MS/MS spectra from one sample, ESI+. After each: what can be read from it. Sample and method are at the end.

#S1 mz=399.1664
91.0542	0.042 [C7H7+]
106.0651	1.000 [C7H8N+]
118.0651	0.129 [C8H8N+]
146.0601	0.053 [C9H8NO+]
163.0867	0.086 [C9H11N2O+]
164.0707	0.187 [C9H10NO2+]
191.0815	0.053 [C10H11N2O2+]
192.0655	0.171 [C10H10NO3+]
194.0964	0.048 [C14H12N+]
209.0922	0.267 [C10H13N2O3+]
222.0915	0.075 [C15H12NO+]
251.1177	0.046 [C16H15N2O+]
279.1124	0.083 [C17H15N2O2+]
C20H23N4O5+; most likely C20H22N4O5 as [M+H]+. No structure assigned. Observed at 500 s.
Candidates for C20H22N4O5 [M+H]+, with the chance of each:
NC(C(=O)NCC(=O)NC(C(=O)NCC(=O)O)c1ccccc1)c1ccccc1 (in silico) (0.13)
other (0.87)

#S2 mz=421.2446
72.0811	1.000 [C4H10N+]
118.0863	0.042 [C5H12NO2+]
120.0808	0.451 [C8H10N+]
129.1022	0.144 [C6H13N2O+]
157.0974	0.070 [C7H13N2O2+]
177.1023	0.076 [C10H13N2O+]
205.0973	0.244 [C11H13N2O2+]
217.1549	0.186 [C10H21N2O3+]
259.1441	0.055 [C15H19N2O2+]
304.1650	0.102 [C16H22N3O3+]
C21H33N4O5+; most likely C21H32N4O5 as [M+H]+. No structure assigned. Class: Polypeptides. Observed at 500 s.
Candidates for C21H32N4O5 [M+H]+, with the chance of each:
CC(C)C(NC(=O)C(NC(=O)CNC(=O)C(N)Cc1ccccc1)C(C)C)C(=O)O (in silico) (0.19)
other (0.81)

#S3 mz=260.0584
110.0600	0.075 [C6H8NO+]
126.0371	0.029 [C6H8NS+]
138.0549	0.018 [C7H8NO2+]
139.0390	0.046 [C7H7O3+]
140.0528	0.049 [C7H10NS+]
142.0322	0.063 [C6H8NOS+]
150.0374	0.051 [C8H8NS+]
152.0528	0.025 [C8H10NS+]
168.0478	0.253 [C8H10NOS+]
170.0271	0.196 [C7H8NO2S+]
178.0321	0.093 [C9H8NOS+]
186.0584	0.045 [C8H12NO2S+]
196.0427	0.435 [C9H10NO2S+]
213.0454	0.032
214.0533	0.117 [C9H12NO3S+]
224.0376	0.136 [C10H10NO3S+]
242.0482	0.320 [C10H12NO4S+]
260.0585	1.000 [C10H14NO5S+ precursor]
The ion is C10H14NO5S+. Observed at 494 s.

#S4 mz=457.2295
70.0655	0.132 [C4H8N+]
72.0811	0.499 [C4H10N+]
84.0445	0.396 [C4H6NO+]
86.0966	0.102 [C5H12N+]
118.0863	0.416 [C5H12NO2+]
138.0916	0.063 [C8H12NO+]
155.1179	0.057 [C8H15N2O+]
183.1130	0.975 [C9H15N2O2+]
211.1080	0.080 [C10H15N2O3+]
229.1185	1.000 [C10H17N2O4+]
The ion is C20H33N4O8+. Observed at 485 s.

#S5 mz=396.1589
87.0264	0.135 [C4H7S+]
106.0652	1.000 [C7H8N+]
114.0373	0.192 [C5H8NS+]
118.0652	0.165 [C8H8N+]
141.0661	0.102 [C6H9N2O2+]
146.0603	0.115 [C9H8NO+]
160.0428	0.484 [C6H10NO2S+]
173.0711	0.141 [C10H9N2O+]
192.1020	0.448 [C11H14NO2+]
201.0660	0.185 [C11H9N2O2+]
220.0972	0.190 [C12H14NO3+]
237.1237	0.200 [C12H17N2O3+]
245.0583	0.143 [C9H13N2O4S+]
247.1074	0.106 [C13H15N2O3+]
259.0695	0.087
299.1381	0.094 [C17H19N2O3+]
333.0908	0.366 [C16H17N2O4S+]
379.1326	0.133 [C18H23N2O5S+]
C18H26N3O5S+; most likely C18H25N3O5S as [M+H]+. No structure assigned. Observed at 496 s.
Candidates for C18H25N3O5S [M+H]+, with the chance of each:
CCOC(=O)C(NC(=O)C(N)c1ccccc1)C1NC(C(=O)O)C(C)(C)S1 (in silico) (0.22)
other (0.78)

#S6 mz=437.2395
72.0811	1.000 [C4H10N+]
118.0863	0.051 [C5H12NO2+]
119.0492	0.043 [C8H7O+]
129.1022	0.166 [C6H13N2O+]
136.0757	0.453 [C8H10NO+]
148.0757	0.067 [C9H10NO+]
157.0973	0.084 [C7H13N2O2+]
193.0972	0.059 [C10H13N2O2+]
217.1549	0.206 [C10H21N2O3+]
221.0922	0.307 [C11H13N2O3+]
275.1386	0.045 [C15H19N2O3+]
320.1603	0.101 [C16H22N3O4+]
C21H33N4O6+; most likely C21H32N4O6 as [M+H]+. No structure assigned. Observed at 486 s.
Candidates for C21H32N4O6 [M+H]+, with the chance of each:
CC(C)C(NC(=O)C(NC(=O)CNC(=O)C(N)Cc1ccc(O)cc1)C(C)C)C(=O)O (in silico) (0.12)
other (0.88)

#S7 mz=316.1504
81.0700	0.128 [C6H9+]
84.0445	0.054 [C4H6NO+]
85.0398	0.270 [C3H5N2O+]
86.0965	1.000 [C5H12N+]
106.0499	0.128 [C3H8NO3+]
113.0346	0.084 [C4H5N2O2+]
113.1073	0.173 [C6H13N2+]
115.0502	0.224 [C4H7N2O2+]
123.1169	0.237 [C9H15+]
130.0500	0.093 [C5H8NO3+]
132.1019	0.175 [C6H14NO2+]
141.1023	0.598 [C7H13N2O+]
143.0453	0.262 [C5H7N2O3+]
169.0973	0.189 [C8H13N2O2+]
185.0558	0.594 [C7H9N2O4+]
211.1079	0.686 [C10H15N2O3+]
270.1449	0.058 [C12H20N3O4+]
298.1393	0.322 [C13H20N3O5+]
The ion is C13H22N3O6+. Observed at 493 s.

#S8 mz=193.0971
79.0544	0.043 [C6H7+]
91.0543	0.717 [C7H7+]
106.0652	0.563 [C7H8N+]
107.0492	0.086 [C7H7O+]
120.0808	0.324 [C8H10N+]
148.0757	1.000 [C9H10NO+]
148.1118	0.051
176.0707	0.156 [C10H10NO2+]
The ion is C10H13N2O2+. Observed at 491 s.

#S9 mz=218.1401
145.0843	0.114
150.0774	1.000 [C6H8N5+]
162.0773	0.112 [C7H8N5+]
218.1401	0.344 [C11H16N5+ precursor]
C11H16N5+; most likely C11H15N5 as [M+H]+. No structure assigned. Observed at 481 s.
Candidates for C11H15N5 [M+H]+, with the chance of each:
7-methyl-N-(3-methylbut-2-enyl)purin-6-amine, CC(C)=CCNc1ncnc2ncn(C)c12 (0.26)
9-methyl-N-(3-methylbut-2-enyl)purin-6-amine, CC(C)=CCNc1ncnc2c1ncn2C (0.23)
other (0.51)

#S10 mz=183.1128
72.0811	1.000 [C4H10N+]
84.0445	0.845 [C4H6NO+]
138.0914	0.439 [C8H12NO+]
155.1179	0.086 [C8H15N2O+]
183.1129	0.368 [C9H15N2O2+ precursor]
The ion is C9H15N2O2+. Class: Carboxylic acids and derivatives. May be an in-source fragment. Observed at 483 s.

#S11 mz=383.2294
70.0654	1.000 [C4H8N+]
86.0965	0.145 [C5H12N+]
116.0706	0.300 [C5H10NO2+]
173.0922	0.484 [C7H13N2O3+]
183.1492	0.694 [C10H19N2O+]
211.1442	0.306 [C11H19N2O2+]
268.1653	0.092 [C13H22N3O3+]
286.1760	0.043 [C13H24N3O4+]
296.1602	0.040 [C14H22N3O4+]
383.2298	0.201 [C18H31N4O5+ precursor]
C18H31N4O5+; most likely C18H30N4O5 as [M+H]+. No structure assigned. Class: Polypeptides. Observed at 470 s.
Candidates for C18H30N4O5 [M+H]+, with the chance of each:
CCC(C)C(NC(=O)C1CCCN1)C(=O)NCC(=O)N1CCCC1C(=O)O (in silico) (0.07)
CC(C)CC(NC(=O)C1CCCN1)C(=O)NCC(=O)N1CCCC1C(=O)O (in silico) (0.06)
other (0.87)

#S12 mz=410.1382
70.0654	0.181 [C4H8N+]
86.0964	0.121 [C5H12N+]
106.0651	1.000 [C7H8N+]
114.0371	0.124 [C5H8NS+]
128.0529	0.221 [C6H10NS+]
136.0757	0.185 [C8H10NO+]
148.0757	0.130 [C9H10NO+]
160.0427	0.647 [C6H10NO2S+]
174.0583	0.314 [C7H12NO2S+]
175.0864	0.063 [C10H11N2O+]
189.0697	0.098
191.0848	0.094
259.0723	0.077 [C13H11N2O4+]
277.0843	0.066
307.1092	0.059
324.1364	0.080 [C15H22N3O3S+]
333.0901	0.186 [C16H17N2O4S+]
392.1278	0.067 [C18H22N3O5S+]
C18H24N3O6S+; most likely C18H23N3O6S as [M+H]+. No structure assigned. Class: Carboxylic acids and derivatives. Observed at 474 s.
Candidates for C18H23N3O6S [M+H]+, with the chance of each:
CC(=O)N1C(C(NC(=O)C(N)c2ccccc2)C(=O)O)SC(C)(C)C1C(=O)O (in silico) (0.07)
CC(=O)NC(C(=O)NC(C(=O)O)C1NC(C(=O)O)C(C)(C)S1)c1ccccc1 (in silico) (0.04)
other (0.89)

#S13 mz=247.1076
86.0965	0.062
129.0699	0.104 [C10H9+]
130.0651	0.117 [C9H8N+]
132.0808	0.092 [C9H10N+]
144.0807	0.138 [C10H10N+]
146.0600	0.110 [C9H8NO+]
156.0808	1.000 [C11H10N+]
160.0756	0.091 [C10H10NO+]
168.0809	0.056 [C12H10N+]
170.0600	0.129 [C11H8NO+]
174.0913	0.154 [C11H12NO+]
184.0756	0.101 [C12H10NO+]
188.0704	0.134 [C11H10NO2+]
201.1235	0.042
202.0865	0.065 [C12H12NO2+]
229.0972	0.112 [C13H13N2O2+]
230.0812	0.240 [C13H12NO3+]
247.1077	0.144 [C13H15N2O3+ precursor]
C13H15N2O3+; most likely C13H14N2O3 as [M+H]+. No structure assigned. Observed at 479 s.
Candidates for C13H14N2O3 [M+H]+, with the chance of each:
O=C(O)C1Cc2c([nH]c3ccccc23)C(CO)N1 (0.43)
2-amino-5-(1H-indol-3-yl)-4-oxopentanoic acid, NC(CC(=O)Cc1c[nH]c2ccccc12)C(=O)O (0.04)
other (0.53)

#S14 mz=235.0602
115.0542	0.094 [C9H7+]
117.0699	0.184 [C9H9+]
145.0648	0.225 [C10H9O+]
155.0491	0.150
173.0598	0.600 [C11H9O2+]
189.0546	0.156 [C11H9O3+]
191.0703	0.041 [C11H11O3+]
199.0387	0.416 [C12H7O3+]
217.0498	1.000 [C12H9O4+]
235.0600	0.199 [C12H11O5+ precursor]
Level 3: related to the [M+H]+ ion of 4,8-dihydroxy-7-(hydroxymethyl)-6-methoxy-3,4-dihydro-2H-naphthalen-1-one, COc1cc2c(c(O)c1CO)C(=O)CCC2O, with -H4 (-4.0313 Da). (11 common, 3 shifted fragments) So [M+H]+ of C12H10O5. Treat the relationship as a lead only. Observed at 469 s.

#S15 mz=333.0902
70.0655	0.587 [C4H8N+]
84.0810	0.129 [C5H10N+]
86.0966	0.169
91.0542	0.218 [C7H7+]
114.0009	1.000 [C4H4NOS+]
118.0651	0.181 [C8H8N+]
121.0107	0.397 [C7H5S+]
137.0709	0.144 [C7H9N2O+]
146.0603	0.139 [C9H8NO+]
147.0264	0.222 [C9H7S+]
162.0374	0.301 [C9H8NS+]
164.0530	0.489 [C9H10NS+]
165.0660	0.190 [C8H9N2O2+]
190.0325	0.199 [C10H8NOS+]
192.0479	0.979 [C10H10NOS+]
211.0713	0.131 [C9H11N2O4+]
218.0274	0.431 [C11H8NO2S+]
333.0891	0.307 [C16H17N2O4S+ precursor]
Best ion formula, uncertain: C16H17N2O4S+. Observed at 472 s.

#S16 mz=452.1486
70.0654	0.090 [C4H8N+]
84.0445	0.100 [C4H6NO+]
91.0542	0.083 [C7H7+]
106.0651	0.557 [C7H8N+]
114.0008	0.183 [C4H4NOS+]
114.0372	0.114 [C5H8NS+]
118.0650	0.122 [C8H8N+]
120.0655	0.128 [C4H10NO3+]
120.0804	0.073 [C8H10N+]
146.0599	0.057 [C9H8NO+]
148.0756	0.071 [C9H10NO+]
160.0427	0.376 [C6H10NO2S+]
164.0527	0.088 [C9H10NS+]
174.0548	0.095 [C10H8NO2+]
178.0862	0.079 [C10H12NO2+]
192.0477	0.183 [C10H10NOS+]
208.0968	1.000 [C11H14NO3+]
452.1478	0.141 [C20H26N3O7S+ precursor]
Level 4: C20H25N3O7S | [M+H]+. Observed at 481 s.

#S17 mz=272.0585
70.0654	0.161 [C4H8N+]
72.0810	0.099 [C4H10N+]
73.0110	0.079 [C3H5S+]
74.0238	0.151 [C2H4NO2+]
84.0807	0.118 [C5H10N+]
86.0966	0.143
102.0551	0.135 [C4H8NO2+]
139.0388	0.181 [C7H7O3+]
155.0575	0.184 [C7H9NO3+•]
156.0658	0.178 [C7H10NO3+]
181.0317	0.220 [C9H9O2S+]
192.0655	0.295 [C10H10NO3+]
208.0432	0.140 [C10H10NO2S+]
209.0267	0.666 [C10H9O3S+]
226.0533	1.000 [C10H12NO3S+]
237.0228	0.123
254.0481	0.094 [C11H12NO4S+]
272.0576	0.678 [C11H14NO5S+ precursor]
C11H14NO5S+; most likely C11H13NO5S as [M+H]+. No structure assigned. Observed at 481 s.

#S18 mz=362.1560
70.0290	0.216 [C3H4NO+]
70.0654	0.197 [C4H8N+]
74.0238	0.109 [C2H4NO2+]
84.0809	0.176 [C5H10N+]
86.0965	1.000 [C5H12N+]
88.0393	0.908 [C3H6NO2+]
130.0499	0.284 [C5H8NO3+]
132.1019	0.482 [C6H14NO2+]
139.0502	0.086 [C6H7N2O2+]
157.0606	0.197 [C6H9N2O3+]
158.0448	0.488 [C6H8NO4+]
166.0860	0.103 [C9H12NO2+]
185.0556	0.598 [C7H9N2O4+]
201.1233	0.151 [C9H17N2O3+]
202.1076	0.097 [C9H16NO4+]
203.0664	0.285 [C7H11N2O5+]
231.0611	0.675 [C8H11N2O6+]
280.1294	0.096 [C13H18N3O4+]
C14H24N3O8+; most likely C14H23N3O8 as [M+H]+. No structure assigned. Observed at 480 s.
Candidates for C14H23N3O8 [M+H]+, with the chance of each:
Asp-Asp-Ile, CCC(C)C(NC(=O)C(CC(=O)O)NC(=O)C(N)CC(=O)O)C(=O)O (0.12)
Asp-Asp-Leu, CC(C)CC(NC(=O)C(CC(=O)O)NC(=O)C(N)CC(=O)O)C(=O)O (0.11)
other (0.77)

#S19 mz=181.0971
70.0655	0.080 [C4H8N+]
79.0544	0.196 [C6H7+]
86.0965	0.145
95.0492	0.100 [C6H7O+]
97.0648	0.063 [C6H9O+]
107.0492	0.157 [C7H7O+]
117.0335	0.054 [C8H5O+]
125.0597	0.250 [C7H9O2+]
125.0708	0.190 [C6H9N2O+]
135.0441	0.315 [C8H7O2+]
135.0916	0.622 [C8H11N2+]
145.0285	0.113
153.0547	0.510
153.1022	0.054 [C8H13N2O+]
163.0390	0.506
163.0865	0.260 [C9H11N2O+]
166.0264	0.076
181.0973	1.000 [C9H13N2O2+ precursor]
The ion is C9H13N2O2+. Observed at 502 s.

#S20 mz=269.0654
163.0391	0.048 [C9H7O3+]
177.0546	0.050 [C10H9O3+]
180.0417	1.000 [C9H8O4+•]
181.0495	0.384 [C9H9O4+]
195.0288	0.150 [C9H7O5+]
205.0496	0.081 [C11H9O4+]
206.0575	0.072
207.0652	0.106 [C11H11O4+]
209.0444	0.047 [C10H9O5+]
223.0600	0.162 [C11H11O5+]
251.0548	0.084 [C12H11O6+]
269.0655	0.271 [C12H13O7+ precursor]
The ion is C12H13O7+. Observed at 469 s.

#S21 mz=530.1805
70.0654	0.479 [C4H8N+]
86.0601	0.245 [C4H8NO+]
86.0965	0.197 [C5H12N+]
87.0263	0.163 [C4H7S+]
106.0652	1.000 [C7H8N+]
114.0372	0.179 [C5H8NS+]
118.0651	0.208 [C8H8N+]
146.0601	0.339 [C9H8NO+]
160.0428	0.438 [C6H10NO2S+]
164.0707	0.170 [C9H10NO2+]
173.0710	0.309 [C10H9N2O+]
192.0654	0.195 [C10H10NO3+]
201.0660	0.304 [C11H9N2O2+]
209.0919	0.159 [C10H13N2O3+]
213.0661	0.161 [C12H9N2O2+]
259.0701	0.248
333.0901	0.870 [C16H17N2O4S+]
353.1346	0.411 [C16H21N2O7+]
C22H32N3O10S+; most likely C22H31N3O10S as [M+H]+. No structure assigned. Observed at 464 s.
Candidates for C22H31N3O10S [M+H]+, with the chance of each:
CC1(C)SC(C(NC(=O)C(N)c2ccccc2)C(=O)OC2OC(CO)C(O)C(O)C2O)NC1C(=O)O (in silico) (0.15)
other (0.85)

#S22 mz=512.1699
70.0655	0.572 [C4H8N+]
87.0315	0.298
96.0444	0.521 [C5H6NO+]
97.0285	0.157 [C5H5O2+]
106.0651	0.416 [C7H8N+]
114.0008	0.234 [C4H4NOS+]
114.0372	0.159 [C5H8NS+]
118.0652	0.148 [C8H8N+]
144.0656	0.218 [C6H10NO3+]
160.0428	0.442 [C6H10NO2S+]
161.0684	0.247
174.0550	0.212 [C10H8NO2+]
184.0757	0.271
192.0478	0.199 [C10H10NOS+]
295.0741	0.210 [C13H15N2O4S+]
428.1277	1.000 [C21H22N3O5S+]
458.1374	0.164 [C22H24N3O6S+]
476.1487	0.607 [C22H26N3O7S+]
C22H30N3O9S+; most likely C22H29N3O9S as [M+H]+. No structure assigned. Observed at 472 s.
Candidates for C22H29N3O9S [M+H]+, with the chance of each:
CC1(C)SC2C(NC(=O)C(NCC(=O)C(O)C(O)C(O)CO)c3ccccc3)C(=O)N2C1C(=O)O (in silico) (0.11)
CC1(C)SC2C(NC(=O)C(NC(C=O)C(O)C(O)C(O)CO)c3ccccc3)C(=O)N2C1C(=O)O (in silico) (0.06)
other (0.83)

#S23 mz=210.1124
91.0543	0.150 [C7H7+ benzyl/tropylium]
119.0492	0.158 [C8H7O+]
151.0755	1.000 [C9H11O2+ (*CCc1ccc(O)c(OC)c1)]
168.1020	0.046 [C9H14NO2+]
210.1126	0.061 [C11H16NO3+ precursor]
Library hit: COc1cc(CCNC(C)=O)ccc1O; C11H15NO3; [M+H]+. Observed at 507 s.

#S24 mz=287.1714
70.0654	0.282 [C4H8N+]
86.0601	0.280 [C4H8NO+]
86.0965	0.091 [C5H12N+]
110.0713	0.070 [C5H8N3+]
111.0553	0.077 [C5H7N2O+]
114.0550	0.091 [C5H8NO2+]
128.0818	0.270 [C5H10N3O+]
153.1386	0.208 [C9H17N2+]
156.0767	0.213 [C6H10N3O2+]
174.0874	0.989 [C6H12N3O3+]
181.1336	0.419 [C10H17N2O+]
182.1176	0.144 [C10H16NO2+]
227.1391	0.497 [C11H19N2O3+]
228.1233	0.084 [C11H18NO4+]
257.0919	0.099
269.1276	0.165
269.1598	0.076 [C12H21N4O3+]
287.1705	1.000 [C12H23N4O4+ precursor]
C12H23N4O4+; most likely C12H22N4O4 as [M+H]+. No structure assigned. Observed at 473 s.

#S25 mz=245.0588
70.0654	0.020 [C4H8N+]
84.0809	0.025 [C5H10N+]
87.0264	0.026 [C4H7S+]
100.0091	0.021
101.0168	0.040 [C3H5N2S+]
114.0373	0.047 [C5H8NS+]
123.0917	0.025 [C7H11N2+]
126.0375	0.030 [C6H8NS+]
128.0530	0.047 [C6H10NS+]
153.0481	0.131 [C7H9N2S+]
155.0641	0.024 [C7H11N2S+]
160.0429	0.085 [C6H10NO2S+]
165.0660	0.036 [C8H9N2O2+]
167.0818	0.019 [C8H11N2O2+]
181.0438	0.021 [C8H9N2OS+]
199.0537	0.472 [C8H11N2O2S+]
245.0591	1.000 [C9H13N2O4S+ precursor]
The ion is C9H13N2O4S+. Class: Carboxylic acids and derivatives. Observed at 488 s.

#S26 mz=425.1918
70.0654	0.417 [C4H8N+]
84.0809	0.122 [C5H10N+]
86.0964	0.149 [C5H12N+]
91.0541	0.174 [C7H7+]
114.0550	0.094 [C5H8NO2+]
116.0706	0.439 [C5H10NO2+]
120.0808	0.322 [C8H10N+]
132.0810	0.112 [C9H10N+]
171.0802	0.151 [C12H11O+]
198.0914	0.295 [C13H12NO+]
244.0966	0.109 [C14H14NO3+]
246.1127	0.120 [C14H16NO3+]
263.1382	0.225 [C14H19N2O3+]
264.1229	0.427 [C14H18NO4+]
341.1497	1.000 [C19H21N2O4+]
389.1708	0.972 [C20H25N2O6+]
407.1813	0.158 [C20H27N2O7+]
425.1903	0.092 [C20H29N2O8+ precursor]
C20H29N2O8+; most likely C20H28N2O8 as [M+H]+. No structure assigned. Observed at 479 s.
Candidates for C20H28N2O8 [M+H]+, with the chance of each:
O=C(CNC(Cc1ccccc1)C(=O)N1CCCC1C(=O)O)C(O)C(O)C(O)CO (in silico) (0.13)
O=C(O)C1CCCN1C(=O)C(Cc1ccccc1)NCC1(O)OC(CO)C(O)C1O (in silico) (0.04)
other (0.83)

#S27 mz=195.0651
139.0390	0.088 [C7H7O3+]
152.0469	0.102 [C8H8O3+•]
163.0391	0.026 [C9H7O3+]
167.0340	0.067 [C8H7O4+]
180.0418	0.583 [C9H8O4+•]
195.0653	1.000 [C10H11O4+ precursor]
The ion is C10H11O4+. Observed at 495 s.

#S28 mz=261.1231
86.0601	0.412 [C4H8NO+]
103.0542	0.048 [C8H7+]
114.0550	0.107 [C5H8NO2+]
120.0808	1.000 [C8H10N+]
131.0491	0.164 [C9H7O+]
170.0687	0.175 [C7H10N2O3+•]
170.0964	0.073 [C12H12N+]
177.0547	0.518 [C10H9O3+]
187.1228	0.042 [C12H15N2+]
192.0417	0.083
205.0497	0.132
215.1182	0.088 [C13H15N2O+]
233.0445	0.230
233.1285	0.081 [C13H17N2O2+]
261.1231	0.723 [C14H17N2O3+ precursor]
The ion is C14H17N2O3+. Observed at 483 s.

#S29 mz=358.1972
70.0655	0.248 [C4H8N+]
86.0966	1.000 [C5H12N+]
87.0264	0.042
106.0652	0.125 [C7H8N+]
114.0373	0.094
116.0707	0.829 [C5H10NO2+]
160.0429	0.182
180.1135	0.092 [C9H14N3O+]
225.1238	0.079 [C11H17N2O3+]
226.1188	0.103 [C10H16N3O3+]
C16H28N3O6+; most likely C16H27N3O6 as [M+H]+. No structure assigned. Class: Carboxylic acids and derivatives. Observed at 508 s.

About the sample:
Source: Ampelomyces
Instrument: Q Exactive
This injection: material: fungal Filtrate; method: Scherzo column, positive ESI, Q Exactive; extract: methanol-water (1:1)
Project: Tomato Endophyte Positive Mode
